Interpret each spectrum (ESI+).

{"id": "F1", "z": "1+", "precursor_mz": 353.1968, "mz": [93.070, 107.086, 119.086, 145.101, 149.096, 157.101, 161.096, 183.117, 197.133, 211.113, 225.128, 229.123, 243.138, 257.154, 271.133, 285.149, 289.144, 303.160], "RelativeIntensity": [0.38, 0.45, 0.58, 1.00, 0.38, 0.48, 0.54, 0.54, 0.54, 0.42, 0.62, 0.38, 0.76, 0.37, 0.60, 0.39, 0.39, 0.49], "ion": ["C7H9+", "C8H11+", "C9H11+", "C11H13+", "C10H13O+", "C12H13+", "C11H13O+", "C14H15+", "", "", "C16H17O+", "", "C16H19O2+", "C17H21O2+ (loss of C2H8O4)", "C17H19O3+ (loss of C2H10O3)", "C18H21O3+ (loss of CH8O3)", "C17H21O4+ (loss of C2H8O2)", "C18H23O4+ (loss of CH6O2)"]}
ID: Likely formula C19H28O6 ([M+H]+, ion C19H29O6+). Estimated probability 0.96. It comes off at 7.2 min.

{"id": "F2", "z": "1+", "precursor_mz": 289.1800, "mz": [93.070, 105.070, 143.086, 145.101, 157.102, 161.096, 169.101, 197.133, 211.149, 215.144, 225.128, 229.159, 239.144, 243.139, 257.154, 271.134, 271.170, 289.181], "RelativeIntensity": [0.33, 0.32, 0.29, 0.26, 0.30, 0.32, 0.40, 0.61, 0.85, 0.42, 0.48, 0.77, 0.39, 0.45, 0.55, 0.27, 0.38, 1.00], "ion": ["C7H9+", "C8H9+", "C11H11+", "C11H13+", "C12H13+", "C11H13O+", "C13H13+", "C15H17+ (loss of C3H8O3)", "C16H19+ (loss of C2H6O3)", "C15H19O+ (loss of C3H6O2)", "C16H17O+ (loss of C2H8O2)", "C16H21O+ (loss of C2H4O2)", "C17H19O+ (loss of CH6O2)", "C16H19O2+ (loss of C2H6O)", "C17H21O2+ (loss of CH4O)", "", "C18H23O2+ (loss of H2O)", "C18H25O3+ (precursor)"]}
ID: Ion formula C18H25O3+; adduct and structure open. Estimated probability 1.00. It comes off at 7.2 min.

{"id": "F3", "z": "1+", "precursor_mz": 287.1644, "mz": [115.076, 131.086, 145.101, 157.101, 159.081, 183.117, 185.133, 195.117, 199.148, 209.133, 211.112, 213.128, 223.113, 225.128, 227.144, 237.130, 255.139, 287.164], "RelativeIntensity": [0.55, 0.23, 0.20, 0.27, 0.20, 0.25, 0.42, 1.00, 0.25, 0.64, 0.20, 0.91, 0.49, 0.20, 0.97, 0.36, 0.99, 0.92], "ion": ["C6H11O2+", "C10H11+", "C11H13+", "C12H13+", "C11H11O+", "C14H15+", "C14H17+", "C15H15+ (loss of C3H8O3)", "C15H19+ (loss of C3H4O3)", "C16H17+ (loss of C2H6O3)", "C15H15O+ (loss of C3H8O2)", "C15H17O+ (loss of C3H6O2)", "C16H15O+ (loss of C2H8O2)", "C16H17O+ (loss of C2H6O2)", "C16H19O+ (loss of C2H4O2)", "", "C17H19O2+ (loss of CH4O)", "C18H23O3+ (precursor)"]}
ID: Ion formula C18H23O3+; adduct and structure open. Estimated probability 1.00. It comes off at 7.2 min.

{"id": "F4", "z": "1+", "precursor_mz": 347.1859, "mz": [95.086, 99.044, 105.070, 107.086, 109.101, 119.086, 129.019, 131.086, 145.102, 157.101, 195.117, 209.133, 283.169, 287.165, 301.180, 311.164, 329.175, 347.185], "RelativeIntensity": [0.21, 0.22, 0.21, 0.24, 0.29, 0.23, 0.45, 0.32, 0.29, 0.28, 0.23, 0.21, 0.35, 0.26, 0.32, 0.30, 0.82, 1.00], "ion": ["C7H11+", "C5H7O2+", "C8H9+", "C8H11+", "C8H13+", "C9H11+", "C5H5O4+", "C10H11+", "C11H13+", "C12H13+", "C15H15+", "C16H17+", "C19H23O2+ (loss of CH2O2 + H2O)", "C18H23O3+ (loss of C2H4O2)", "C19H25O3+ (loss of CH2O2)", "C20H23O3+ (loss of 2 H2O)", "C20H25O4+ (loss of H2O)", "C20H27O5+ (precursor)"]}
ID: Ion formula C20H27O5+; adduct and structure open. Estimated probability 1.00. It comes off at 7.2 min.

{"id": "F5", "z": "1+", "precursor_mz": 273.1489, "mz": [79.055, 81.070, 93.070, 95.086, 99.044, 107.086, 109.101, 121.065, 121.101, 123.081, 135.081, 145.101, 155.107, 163.149, 187.149, 205.159, 255.139, 273.149], "RelativeIntensity": [0.22, 0.70, 0.33, 0.92, 0.31, 0.27, 0.32, 0.21, 0.32, 1.00, 0.21, 0.47, 0.98, 0.34, 0.26, 0.37, 0.23, 0.59], "ion": ["C6H7+", "C6H9+", "C7H9+", "C7H11+", "C5H7O2+", "C8H11+", "C8H13+", "C8H9O+", "C9H13+", "C8H11O+", "C9H11O+", "C11H13+", "C9H15O2+", "", "C14H19+ (loss of C3H2O3)", "", "C17H19O2+ (loss of H2O)", "C17H21O3+ (precursor)"]}
ID: Ion formula C17H21O3+; adduct and structure open. Estimated probability 1.00. It comes off at 7.2 min.

{"id": "F6", "z": "1+", "precursor_mz": 305.1749, "mz": [129.018, 143.034, 157.101, 159.081, 185.081, 185.133, 195.117, 209.133, 213.128, 224.116, 227.144, 245.154, 255.138, 263.164, 273.148, 287.164, 288.131, 305.175], "RelativeIntensity": [0.98, 0.34, 0.41, 0.37, 0.39, 0.45, 0.43, 0.52, 1.00, 0.43, 0.94, 0.35, 0.67, 0.80, 0.45, 0.73, 0.44, 0.83], "ion": ["C5H5O4+", "C6H7O4+", "C12H13+", "C11H11O+", "C9H13O4+", "C14H17+", "C15H15+", "C16H17+ (loss of C2H8O4)", "C15H17O+ (loss of C3H8O3)", "", "C16H19O+ (loss of C2H6O3)", "C16H21O2+ (loss of C2H4O2)", "C17H19O2+ (loss of CH6O2)", "C16H23O3+ (loss of C2H2O)", "C17H21O3+ (loss of CH4O)", "C18H23O3+ (loss of H2O)", "", "C18H25O4+ (precursor)"]}
ID: Ion formula C18H25O4+; adduct and structure open. Estimated probability 1.00. It comes off at 7.3 min.

{"id": "F7", "z": "1+", "precursor_mz": 323.1858, "mz": [105.070, 131.086, 143.086, 145.101, 157.101, 161.096, 185.133, 199.149, 201.128, 209.133, 213.128, 227.144, 245.154, 255.138, 273.149, 287.164, 291.159, 305.175], "RelativeIntensity": [0.30, 0.33, 0.29, 0.32, 0.34, 0.26, 0.34, 0.33, 0.28, 0.44, 0.33, 0.69, 0.52, 0.78, 1.00, 0.28, 0.41, 0.39], "ion": ["C8H9+", "C10H11+", "C11H11+", "C11H13+", "C12H13+", "C11H13O+", "C14H17+", "C15H19+", "C14H17O+", "C16H17+", "C15H17O+", "C16H19O+ (loss of C2H8O4)", "C16H21O2+ (loss of C2H6O3)", "C17H19O2+ (loss of CH8O3)", "C17H21O3+ (loss of CH6O2)", "C18H23O3+ (loss of 2 H2O)", "C17H23O4+ (loss of CH4O)", "C18H25O4+ (loss of H2O)"]}
ID: Ion formula C18H27O5+; adduct and structure open. Estimated probability 1.00. It comes off at 7.3 min.

{"id": "F8", "z": "1+", "precursor_mz": 337.1650, "mz": [81.070, 97.065, 115.075, 119.049, 137.060, 147.081, 171.117, 185.133, 195.117, 199.112, 213.128, 223.113, 241.123, 259.133, 269.118, 273.149, 287.128, 337.163], "RelativeIntensity": [0.31, 0.25, 0.24, 0.22, 0.53, 0.23, 0.23, 0.24, 0.41, 0.24, 1.00, 0.24, 0.79, 0.37, 0.43, 0.63, 0.31, 0.26], "ion": ["C6H9+", "C6H9O+", "C6H11O2+", "C8H7O+", "C8H9O2+", "C10H11O+", "C13H15+", "C14H17+", "C15H15+", "C14H15O+", "C15H17O+", "C16H15O+", "C16H17O2+ (loss of C2H8O4)", "C16H19O3+ (loss of C2H6O3)", "C17H17O3+ (loss of CH8O3)", "C17H21O3+ (loss of CH2O2 + H2O)", "C17H19O4+ (loss of CH6O2)", "C18H25O6+ (precursor)"]}
ID: Ion formula C18H25O6+; adduct and structure open. Estimated probability 1.00. It comes off at 7.3 min.

{"id": "F9", "z": "1+", "precursor_mz": 303.1600, "mz": [119.086, 139.003, 145.101, 147.081, 157.014, 159.117, 183.117, 197.133, 211.112, 225.128, 227.107, 229.122, 243.137, 253.123, 257.154, 271.133, 285.149, 303.159], "RelativeIntensity": [0.32, 0.46, 0.49, 0.32, 0.58, 0.33, 0.50, 0.58, 0.34, 0.59, 0.32, 0.39, 0.40, 0.34, 0.73, 0.63, 1.00, 0.88], "ion": ["C9H11+", "", "C11H13+", "C10H11O+", "", "C12H15+", "C14H15+", "C15H17+", "C15H15O+ (loss of C3H8O3)", "C16H17O+ (loss of C2H6O3)", "C15H15O2+ (loss of C3H8O2)", "C15H17O2+ (loss of C3H6O2)", "C16H19O2+ (loss of C2H4O2)", "C17H17O2+ (loss of CH6O2)", "C17H21O2+ (loss of CH2O2)", "C17H19O3+ (loss of CH4O)", "C18H21O3+ (loss of H2O)", "C18H23O4+ (precursor)"]}
ID: Ion formula C18H23O4+; adduct and structure open. Estimated probability 0.96. It comes off at 7.3 min.

{"id": "F10", "z": "1+", "precursor_mz": 309.1697, "mz": [83.049, 97.065, 109.065, 121.065, 123.081, 139.076, 151.076, 175.112, 181.086, 189.128, 213.128, 217.123, 231.138, 235.133, 249.149, 259.133, 277.144, 309.170], "RelativeIntensity": [0.31, 0.40, 0.19, 0.24, 0.26, 0.39, 0.26, 0.18, 0.20, 0.41, 0.17, 0.64, 0.41, 0.41, 0.39, 0.59, 0.65, 1.00], "ion": ["C5H7O+", "C6H9O+", "C7H9O+", "C8H9O+", "C8H11O+", "C8H11O2+", "C9H11O2+", "C12H15O+", "C10H13O3+", "C13H17O+", "C15H17O+ (loss of C2H8O4)", "C14H17O2+ (loss of C3H8O3)", "C15H19O2+ (loss of C2H6O3)", "C14H19O3+ (loss of C3H6O2)", "C15H21O3+ (loss of C2H4O2)", "C16H19O3+ (loss of CH6O2)", "C16H21O4+ (loss of CH4O)", "C17H25O5+ (precursor)"]}
ID: Ion formula C17H25O5+; adduct and structure open. Estimated probability 1.00. It comes off at 7.3 min.

{"id": "F11", "z": "1+", "precursor_mz": 394.2081, "mz": [83.049, 97.065, 101.060, 111.044, 115.076, 129.055, 141.091, 143.071, 161.081, 185.081, 213.128, 217.108, 345.171, 359.171], "RelativeIntensity": [0.14, 0.09, 0.09, 0.92, 0.31, 0.27, 0.05, 0.39, 0.20, 0.29, 0.05, 0.87, 0.05, 1.00], "ion": ["C5H7O+", "C6H9O+", "C5H9O2+", "C6H7O2+", "C6H11O2+", "C6H9O3+", "C8H13O2+", "C7H11O3+", "C7H13O4+", "C9H13O4+", "C15H17O+", "C10H17O5+", "", "C17H27O8+ (loss of H2O + NH3)"]}
ID: Likely formula C17H28O9 ([M+NH4]+, ion C17H32NO9+). Estimated probability 0.99. It comes off at 7.3 min.

{"id": "F12", "z": "1+", "precursor_mz": 340.2124, "mz": [105.070, 115.076, 131.086, 143.086, 145.101, 157.102, 163.112, 169.101, 185.133, 199.148, 209.133, 227.143, 245.154, 255.138, 273.149, 287.164, 305.174, 323.185], "RelativeIntensity": [0.36, 0.26, 0.21, 0.21, 0.43, 0.24, 0.27, 0.23, 0.39, 0.29, 0.35, 0.82, 0.36, 1.00, 0.70, 0.59, 0.58, 0.89], "ion": ["C8H9+", "C6H11O2+", "C10H11+", "C11H11+", "C11H13+", "C12H13+", "C11H15O+", "C13H13+", "C14H17+", "C15H19+", "C16H17+", "C16H19O+", "C16H21O2+ (loss of C2H9NO3)", "C17H19O2+ (loss of CH11NO3)", "C17H21O3+ (loss of CH9NO2)", "C18H23O3+ (loss of 2 H2O + NH3)", "C18H25O4+ (loss of H2O + NH3)", "C18H27O5+ (loss of NH3)"]}
ID: Likely formula C18H26O5 ([M+NH4]+, ion C18H30NO5+). Estimated probability 0.97. It comes off at 7.3 min.

{"id": "F13", "z": "1+", "precursor_mz": 353.1967, "mz": [105.070, 119.086, 157.101, 159.081, 171.117, 183.117, 197.133, 199.112, 207.118, 211.112, 215.143, 225.128, 243.138, 253.123, 257.154, 271.133, 285.149, 303.159], "RelativeIntensity": [0.23, 0.21, 0.30, 0.32, 0.21, 0.88, 0.82, 0.30, 0.36, 0.34, 0.29, 1.00, 0.55, 0.35, 0.33, 0.35, 0.33, 0.26], "ion": ["C8H9+", "C9H11+", "C12H13+", "C11H11O+", "C13H15+", "C14H15+", "", "", "C16H15+", "", "C15H19O+", "C16H17O+", "C16H19O2+", "C17H17O2+", "C17H21O2+ (loss of C2H8O4)", "C17H19O3+ (loss of C2H10O3)", "C18H21O3+ (loss of CH8O3)", "C18H23O4+ (loss of CH6O2)"]}
ID: Likely formula C19H28O6 ([M+H]+, ion C19H29O6+). Estimated probability 0.96. It comes off at 7.3 min.

{"id": "F14", "z": "1+", "precursor_mz": 306.1700, "mz": [93.070, 105.070, 129.018, 130.022, 143.034, 143.086, 144.037, 151.076, 186.085, 197.133, 207.117, 215.143, 225.128, 243.138, 253.123, 271.133, 289.144, 306.173], "RelativeIntensity": [0.12, 0.12, 0.31, 0.19, 0.12, 0.08, 0.11, 0.10, 0.17, 0.21, 0.17, 0.11, 0.56, 0.46, 0.12, 0.89, 1.00, 0.14], "ion": ["C7H9+", "C8H9+", "C5H5O4+", "", "C6H7O4+", "C11H11+", "", "C9H11O2+", "", "C15H17+", "C16H15+ (loss of CH9NO4)", "C15H19O+ (loss of C2H5NO3)", "C16H17O+ (loss of CH7NO3)", "C16H19O2+ (loss of CH5NO2)", "C17H17O2+ (loss of 2 H2O + NH3)", "C17H19O3+ (loss of H2O + NH3)", "C17H21O4+ (loss of NH3)", "C17H24NO4+ (precursor)"]}
ID: Likely formula C17H20O4 ([M+NH4]+, ion C17H24NO4+). Estimated probability 0.96. It comes off at 7.4 min.

{"id": "F15", "z": "1+", "precursor_mz": 300.1807, "mz": [95.086, 119.086, 125.060, 137.096, 165.091, 179.107, 180.110, 182.118, 190.131, 191.107, 197.117, 208.143, 218.126, 233.118, 236.128, 251.128, 268.155, 283.154], "RelativeIntensity": [0.28, 0.44, 0.22, 1.00, 0.75, 0.25, 0.26, 0.38, 0.31, 0.24, 0.48, 0.31, 0.28, 0.33, 0.97, 0.48, 0.44, 0.30], "ion": ["C7H11+", "C9H11+", "C7H9O2+", "C9H13O+", "C10H13O2+", "C11H15O2+", "", "C10H16NO2+", "", "C12H15O2+", "C11H17O3+", "", "", "C14H17O3+ (loss of CH9NO2)", "C13H18NO3+ (loss of C2H8O2)", "C14H19O4+ (loss of CH7NO)", "C14H22NO4+ (loss of CH4O)", "C15H23O5+ (loss of NH3)"]}
ID: Ion formula C15H26NO5+; adduct and structure open. Estimated probability 0.98. It comes off at 7.4 min.

{"id": "F16", "z": "1+", "precursor_mz": 308.1859, "mz": [93.070, 107.086, 151.076, 153.091, 157.123, 171.081, 217.159, 227.143, 245.154, 273.149, 291.159, 308.188], "RelativeIntensity": [0.10, 0.05, 0.12, 0.30, 0.06, 0.05, 0.09, 0.13, 0.32, 0.40, 1.00, 0.09], "ion": ["C7H9+", "C8H11+", "C9H11O2+", "C9H13O2+", "C9H17O2+", "", "C15H21O+ (loss of C2H5NO3)", "C16H19O+ (loss of CH7NO3)", "C16H21O2+ (loss of CH5NO2)", "C17H21O3+ (loss of H2O + NH3)", "C17H23O4+ (loss of NH3)", "C17H26NO4+ (precursor)"]}
ID: Likely formula C17H22O4 ([M+NH4]+, ion C17H26NO4+). Estimated probability 0.98. It comes off at 7.4 min.

{"id": "F17", "z": "1+", "precursor_mz": 289.1801, "mz": [105.070, 119.086, 131.086, 133.101, 143.086, 145.101, 157.101, 161.096, 169.101, 173.096, 197.133, 211.149, 215.144, 229.159, 247.170, 257.154, 271.169, 289.180], "RelativeIntensity": [0.36, 0.30, 0.21, 0.23, 0.18, 0.29, 0.21, 0.24, 0.22, 0.20, 0.43, 0.41, 0.19, 0.67, 0.22, 0.34, 0.82, 1.00], "ion": ["C8H9+", "C9H11+", "C10H11+", "C10H13+", "C11H11+", "C11H13+", "C12H13+", "C11H13O+", "C13H13+", "C12H13O+", "C15H17+ (loss of C3H8O3)", "C16H19+ (loss of C2H6O3)", "C15H19O+ (loss of C3H6O2)", "C16H21O+ (loss of C2H4O2)", "C16H23O2+ (loss of C2H2O)", "C17H21O2+ (loss of CH4O)", "C18H23O2+ (loss of H2O)", "C18H25O3+ (precursor)"]}
ID: Ion formula C18H25O3+; adduct and structure open. Estimated probability 1.00. It comes off at 7.4 min.

{"id": "F18", "z": "1+", "precursor_mz": 287.1643, "mz": [131.086, 135.081, 143.086, 157.102, 159.081, 181.101, 185.133, 195.117, 209.133, 213.128, 223.113, 227.143, 237.129, 241.123, 255.139, 269.118, 269.154, 287.165], "RelativeIntensity": [0.28, 0.21, 0.29, 0.19, 0.19, 0.16, 0.23, 0.55, 0.64, 0.35, 0.31, 0.60, 0.23, 0.25, 0.65, 0.18, 0.24, 1.00], "ion": ["C10H11+", "C9H11O+", "C11H11+", "C12H13+", "C11H11O+", "C14H13+", "C14H17+", "C15H15+ (loss of C3H8O3)", "C16H17+ (loss of C2H6O3)", "C15H17O+ (loss of C3H6O2)", "C16H15O+ (loss of C2H8O2)", "C16H19O+ (loss of C2H4O2)", "", "C16H17O2+ (loss of C2H6O)", "C17H19O2+ (loss of CH4O)", "", "C18H21O2+ (loss of H2O)", "C18H23O3+ (precursor)"]}
ID: Ion formula C18H23O3+; adduct and structure open. Estimated probability 1.00. It comes off at 7.4 min.

{"id": "F19", "z": "1+", "precursor_mz": 273.1487, "mz": [93.070, 105.070, 121.065, 131.086, 143.086, 145.101, 149.060, 157.101, 159.117, 181.086, 191.107, 199.149, 209.081, 213.128, 227.144, 241.161, 255.138, 273.148], "RelativeIntensity": [0.29, 0.22, 0.57, 0.24, 0.22, 0.62, 0.39, 0.31, 0.21, 1.00, 0.26, 0.42, 0.94, 0.25, 0.43, 0.32, 0.37, 0.93], "ion": ["C7H9+", "C8H9+", "C8H9O+", "C10H11+", "C11H11+", "C11H13+", "C9H9O2+", "C12H13+", "C12H15+", "C10H13O3+ (loss of C7H8)", "C12H15O2+ (loss of C5H6O)", "C15H19+ (loss of C2H2O3)", "", "C15H17O+ (loss of C2H4O2)", "C16H19O+ (loss of CH2O2)", "", "C17H19O2+ (loss of H2O)", "C17H21O3+ (precursor)"]}
ID: Ion formula C17H21O3+; adduct and structure open. Estimated probability 0.98. It comes off at 7.4 min.

{"id": "F20", "z": "1+", "precursor_mz": 354.1919, "mz": [95.049, 125.060, 135.081, 163.076, 171.117, 195.117, 199.112, 203.107, 217.123, 227.107, 231.138, 241.123, 245.117, 259.133, 269.117, 277.144, 287.128, 319.154], "RelativeIntensity": [0.11, 0.07, 0.11, 0.11, 0.07, 0.08, 0.09, 0.25, 0.28, 0.09, 0.07, 0.23, 0.35, 0.36, 0.24, 0.10, 1.00, 0.12], "ion": ["C6H7O+", "C7H9O2+", "C9H11O+", "C10H11O2+", "C13H15+", "C15H15+", "", "C13H15O2+", "C14H17O2+", "C15H15O2+", "C15H19O2+", "C16H17O2+", "C15H17O3+", "C16H19O3+ (loss of C2H9NO3)", "C17H17O3+ (loss of CH11NO3)", "C16H21O4+ (loss of C2H7NO2)", "C17H19O4+ (loss of CH9NO2)", "C18H23O5+ (loss of H2O + NH3)"]}
ID: Likely formula C18H24O6 ([M+NH4]+, ion C18H28NO6+). Estimated probability 1.00. It comes off at 7.4 min.

{"id": "F21", "z": "1+", "precursor_mz": 319.1544, "mz": [129.018, 135.081, 157.102, 163.076, 171.117, 195.117, 199.112, 203.107, 213.128, 217.123, 223.112, 227.107, 241.123, 245.117, 259.133, 269.118, 287.128, 319.154], "RelativeIntensity": [0.22, 0.42, 0.26, 0.29, 0.24, 0.36, 0.24, 0.27, 0.29, 0.32, 0.23, 0.23, 0.54, 0.36, 0.55, 0.41, 1.00, 0.37], "ion": ["C5H5O4+", "C9H11O+", "C12H13+", "C10H11O2+", "C13H15+", "C15H15+", "C14H15O+", "C13H15O2+", "C15H17O+", "C14H17O2+", "C16H15O+ (loss of C2H8O4)", "C15H15O2+ (loss of C3H8O3)", "C16H17O2+ (loss of C2H6O3)", "C15H17O3+ (loss of C3H6O2)", "C16H19O3+ (loss of C2H4O2)", "C17H17O3+ (loss of CH6O2)", "C17H19O4+ (loss of CH4O)", "C18H23O5+ (precursor)"]}
ID: Ion formula C18H23O5+; adduct and structure open. Estimated probability 1.00. It comes off at 7.4 min.

{"id": "F22", "z": "1+", "precursor_mz": 323.1857, "mz": [105.070, 125.060, 131.086, 143.086, 145.101, 157.101, 185.133, 199.149, 209.133, 213.128, 227.143, 245.154, 255.138, 273.149, 287.164, 291.160, 305.175, 323.185], "RelativeIntensity": [0.35, 0.32, 0.35, 0.34, 0.44, 0.39, 0.45, 0.42, 0.56, 0.40, 0.99, 0.57, 0.82, 1.00, 0.35, 0.42, 0.32, 0.37], "ion": ["C8H9+", "C7H9O2+", "C10H11+", "C11H11+", "C11H13+", "C12H13+", "C14H17+", "C15H19+", "C16H17+", "C15H17O+", "C16H19O+ (loss of C2H8O4)", "C16H21O2+ (loss of C2H6O3)", "C17H19O2+ (loss of CH8O3)", "C17H21O3+ (loss of CH6O2)", "C18H23O3+ (loss of 2 H2O)", "C17H23O4+ (loss of CH4O)", "C18H25O4+ (loss of H2O)", "C18H27O5+ (precursor)"]}
ID: Ion formula C18H27O5+; adduct and structure open. Estimated probability 1.00. It comes off at 7.5 min.

{"id": "F23", "z": "1+", "precursor_mz": 304.1545, "mz": [147.044, 149.060, 173.060, 197.133, 223.112, 241.123, 269.117, 287.128, 304.155], "RelativeIntensity": [0.51, 0.11, 0.04, 0.04, 0.69, 0.39, 0.43, 1.00, 0.04], "ion": ["C9H7O2+", "C9H9O2+", "C11H9O2+", "C15H17+", "C16H15O+ (loss of CH7NO3)", "C16H17O2+ (loss of CH5NO2)", "C17H17O3+ (loss of H2O + NH3)", "C17H19O4+ (loss of NH3)", "C17H22NO4+ (precursor)"]}
ID: Likely formula C17H18O4 ([M+NH4]+, ion C17H22NO4+). Estimated probability 0.96. It comes off at 7.5 min.

{"id": "F24", "z": "1+", "precursor_mz": 287.1644, "mz": [119.086, 143.086, 147.081, 157.101, 171.117, 183.117, 185.097, 185.133, 195.117, 199.148, 209.133, 211.112, 213.128, 227.143, 237.128, 255.138, 269.154, 287.164], "RelativeIntensity": [0.18, 0.19, 0.15, 0.33, 0.16, 0.16, 0.15, 0.30, 0.53, 0.20, 0.84, 0.23, 0.45, 1.00, 0.25, 0.85, 0.17, 0.94], "ion": ["C9H11+", "C11H11+", "", "C12H13+", "C13H15+", "C14H15+", "C13H13O+", "C14H17+", "", "C15H19+ (loss of C3H4O3)", "C16H17+ (loss of C2H6O3)", "C15H15O+ (loss of C3H8O2)", "C15H17O+ (loss of C3H6O2)", "C16H19O+ (loss of C2H4O2)", "C17H17O+ (loss of CH6O2)", "C17H19O2+ (loss of CH4O)", "C18H21O2+ (loss of H2O)", "C18H23O3+ (precursor)"]}
ID: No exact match. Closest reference: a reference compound, COC(=O)C1=CC(O)C23OOC1CC2(C)CCC3C(C)C ([M+H-2H2O]+ 261.1485), shifted by +26.0157 (+C2H2). That gives C18H23O3+. The scaffold is a hypothesis. It comes off at 7.5 min.

{"id": "F25", "z": "1+", "precursor_mz": 273.1500, "mz": [93.070, 115.076, 119.086, 131.086, 143.086, 145.101, 157.101, 159.117, 171.117, 197.133, 199.148, 213.128, 213.164, 223.149, 227.144, 241.159, 255.138, 273.149], "RelativeIntensity": [0.16, 0.19, 0.15, 0.23, 0.18, 1.00, 0.39, 0.18, 0.20, 0.20, 0.58, 0.15, 0.22, 0.39, 0.19, 0.47, 0.22, 0.38], "ion": ["C7H9+", "C6H11O2+", "C9H11+", "C10H11+", "C11H11+", "C11H13+", "C12H13+", "C12H15+", "C13H15+", "C15H17+ (loss of C2H4O3)", "C15H19+ (loss of C2H2O3)", "C15H17O+ (loss of C2H4O2)", "", "", "C16H19O+ (loss of CH2O2)", "", "C17H19O2+ (loss of H2O)", "C17H21O3+ (precursor)"]}
ID: Ion formula C17H21O3+; adduct and structure open. Estimated probability 0.99. It comes off at 7.5 min.

{"id": "F26", "z": "1+", "precursor_mz": 309.2060, "mz": [81.070, 85.065, 107.086, 115.076, 119.086, 121.101, 131.086, 133.101, 145.101, 157.101, 159.117, 171.117, 199.148, 213.164, 223.149, 241.159, 259.169, 273.185], "RelativeIntensity": [0.38, 0.31, 0.36, 0.35, 0.41, 0.34, 0.31, 0.45, 0.95, 0.58, 0.35, 0.33, 0.80, 0.78, 0.49, 1.00, 0.59, 0.97], "ion": ["C6H9+", "C5H9O+", "C8H11+", "C6H11O2+", "C9H11+", "C9H13+", "C10H11+", "C10H13+", "C11H13+", "C12H13+", "C12H15+", "", "C15H19+", "C16H21+ (loss of C2H8O4)", "C17H19+ (loss of CH10O4)", "C17H21O+ (loss of CH8O3)", "C17H23O2+ (loss of CH6O2)", "C18H25O2+ (loss of 2 H2O)"]}
ID: Ion formula C18H29O4+; adduct and structure open. Estimated probability 0.97. It comes off at 7.6 min.

{"id": "F27", "z": "1+", "precursor_mz": 323.1856, "mz": [81.070, 95.049, 119.086, 125.060, 127.075, 147.081, 155.070, 157.101, 185.133, 195.117, 199.148, 209.133, 213.128, 227.143, 237.128, 255.138, 273.149, 287.164], "RelativeIntensity": [0.27, 0.24, 0.26, 0.22, 0.37, 0.22, 0.22, 0.41, 0.35, 0.53, 0.27, 1.00, 0.30, 0.99, 0.26, 0.87, 0.41, 0.30], "ion": ["C6H9+", "C6H7O+", "C9H11+", "C7H9O2+", "C7H11O2+", "C10H11O+", "C8H11O3+", "C12H13+", "C14H17+", "C15H15+", "C15H19+", "C16H17+", "C15H17O+", "C16H19O+ (loss of C2H8O4)", "C17H17O+ (loss of CH10O4)", "C17H19O2+ (loss of CH8O3)", "C17H21O3+ (loss of CH6O2)", "C18H23O3+ (loss of 2 H2O)"]}
ID: Likely formula C18H26O5 ([M+H]+, ion C18H27O5+). Estimated probability 0.96. It comes off at 7.6 min.

{"id": "F28", "z": "1+", "precursor_mz": 337.2012, "mz": [95.086, 105.070, 115.076, 131.086, 149.096, 157.101, 163.076, 185.133, 199.148, 209.133, 213.128, 227.143, 245.154, 255.138, 273.149, 287.164, 305.174, 337.201], "RelativeIntensity": [0.78, 0.22, 0.23, 0.23, 0.22, 0.22, 0.24, 0.28, 0.27, 0.31, 0.36, 0.74, 0.42, 0.75, 0.47, 1.00, 0.26, 0.25], "ion": ["C7H11+", "C8H9+", "C6H11O2+", "C10H11+", "C10H13O+", "C12H13+", "C10H11O2+", "C14H17+", "C15H19+", "C16H17+", "", "C16H19O+", "C16H21O2+ (loss of C3H8O3)", "C17H19O2+ (loss of C2H10O3)", "C17H21O3+ (loss of C2H8O2)", "C18H23O3+ (loss of CH6O2)", "C18H25O4+ (loss of CH4O)", "C19H29O5+ (precursor)"]}
ID: Ion formula C19H29O5+; adduct and structure open. Estimated probability 1.00. It comes off at 7.6 min.

{"id": "F29", "z": "1+", "precursor_mz": 303.1600, "mz": [81.070, 101.060, 129.018, 143.086, 155.086, 157.101, 183.117, 187.076, 197.133, 211.112, 225.128, 243.138, 247.097, 253.123, 257.152, 271.133, 285.149, 303.160], "RelativeIntensity": [0.21, 0.82, 0.48, 0.22, 0.22, 0.25, 0.44, 0.37, 0.53, 0.23, 0.67, 0.55, 0.69, 0.32, 0.22, 0.41, 1.00, 1.00], "ion": ["C6H9+", "C5H9O2+", "C5H5O4+", "C11H11+", "C12H11+", "C12H13+", "C14H15+", "C12H11O2+", "C15H17+", "C15H15O+ (loss of C3H8O3)", "C16H17O+ (loss of C2H6O3)", "C16H19O2+ (loss of C2H4O2)", "C14H15O4+ (loss of C4H8)", "C17H17O2+ (loss of CH6O2)", "", "C17H19O3+ (loss of CH4O)", "C18H21O3+ (loss of H2O)", "C18H23O4+ (precursor)"]}
ID: Ion formula C18H23O4+; adduct and structure open. Estimated probability 0.92. It comes off at 7.6 min.

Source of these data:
Source given for the study: environmental samples
Mass spectrometer: Q Exactive
Extract: solid-phase extraction (PPL)
Setting: coral reef, Moorea
Material: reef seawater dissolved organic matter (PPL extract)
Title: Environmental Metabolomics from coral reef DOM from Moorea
